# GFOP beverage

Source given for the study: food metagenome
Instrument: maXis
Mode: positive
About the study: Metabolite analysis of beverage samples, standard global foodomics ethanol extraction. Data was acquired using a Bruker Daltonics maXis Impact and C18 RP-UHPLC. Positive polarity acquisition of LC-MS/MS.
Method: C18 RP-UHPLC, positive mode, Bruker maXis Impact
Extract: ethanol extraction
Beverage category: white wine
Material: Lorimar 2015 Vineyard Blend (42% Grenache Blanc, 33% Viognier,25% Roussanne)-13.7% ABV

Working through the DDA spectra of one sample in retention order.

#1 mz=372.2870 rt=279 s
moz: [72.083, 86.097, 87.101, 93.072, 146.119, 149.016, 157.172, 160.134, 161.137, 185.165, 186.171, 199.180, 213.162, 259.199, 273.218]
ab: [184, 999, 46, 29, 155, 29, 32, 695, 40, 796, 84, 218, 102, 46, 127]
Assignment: Ion C19H38N3O4+, likely [M+H]+ of C19H37N3O4; structure open. Likely class: Polypeptides.
Assigned peaks: 273.218 = C14H29N2O3+ (C5H9NO lost); 213.162 = C11H21N2O2+; 185.165 = C10H21N2O+; 160.134 = C8H18NO2+; 86.097 = C5H12N+

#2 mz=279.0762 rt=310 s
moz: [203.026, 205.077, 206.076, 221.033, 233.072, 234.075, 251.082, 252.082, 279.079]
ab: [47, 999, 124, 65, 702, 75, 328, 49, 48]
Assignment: Ion C16H11N2O3+, likely [M+H]+ of C16H10N2O3; structure open.
Possible structures for C16H10N2O3 [M+H]+ (probability): 1-(furan-3-yl)-9H-pyrido[3,4-b]indole-3-carboxylic acid, O=C(O)c1cc2c([nH]c3ccccc32)c(-c2ccoc2)n1, p=17%; Dehydroxymethylflazine, O=C(O)c1cc2c([nH]c3ccccc32)c(-c2ccco2)n1, p=15%; something else, p=68%
Assigned peaks: 279.079 = precursor; 251.082 = C15H11N2O2+ (CO lost); 233.072 = C15H9N2O+ (CH2O2 lost); 205.077 = C14H9N2+ (C2H2O3 lost)

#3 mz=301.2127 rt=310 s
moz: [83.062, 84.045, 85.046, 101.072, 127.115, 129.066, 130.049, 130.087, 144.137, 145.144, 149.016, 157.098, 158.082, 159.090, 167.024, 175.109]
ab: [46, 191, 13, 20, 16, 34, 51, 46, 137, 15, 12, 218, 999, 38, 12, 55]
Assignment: Ion C15H29N2O4+, likely [M+H]+ of C15H28N2O4; structure open. Likely class: Carboxylic acids and derivatives.
Possible structures for C15H28N2O4 [M+H]+ (probability): CCCCCCCC(=O)NC(CCC(N)=O)C(=O)OCC (in silico), p=18%; something else, p=82%
Assigned peaks: 175.109 = C7H15N2O3+; 158.082 = C7H12NO3+; 157.098 = C7H13N2O2+; 130.087 = C6H12NO2+; 84.045 = C4H6NO+

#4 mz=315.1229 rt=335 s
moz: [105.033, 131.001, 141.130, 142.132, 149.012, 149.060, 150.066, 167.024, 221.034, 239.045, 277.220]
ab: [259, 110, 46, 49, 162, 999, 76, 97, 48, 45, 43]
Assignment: Diethylene glycol dibenzoate, O=C(OCCOCCOC(=O)c1ccccc1)c1ccccc1 or a close isomer (C18H18O5, [M+H]+).
Possible structures for C18H18O5 [M+H]+ (probability): Diethylene glycol dibenzoate, O=C(OCCOCCOC(=O)c1ccccc1)c1ccccc1, p=41%; something else, p=59%
Assigned peaks: 149.060 = C9H9O2+; 105.033 = C7H5O+

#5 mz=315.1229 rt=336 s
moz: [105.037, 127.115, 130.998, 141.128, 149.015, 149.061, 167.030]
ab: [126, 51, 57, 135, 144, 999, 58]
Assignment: Diethylene glycol dibenzoate, O=C(OCCOCCOC(=O)c1ccccc1)c1ccccc1 or a close isomer (C18H18O5, [M+H]+).
Possible structures for C18H18O5 [M+H]+ (probability): Diethylene glycol dibenzoate, O=C(OCCOCCOC(=O)c1ccccc1)c1ccccc1, p=40%; something else, p=60%
Assigned peaks: 149.061 = C9H9O2+; 130.998 = C4H3O5+
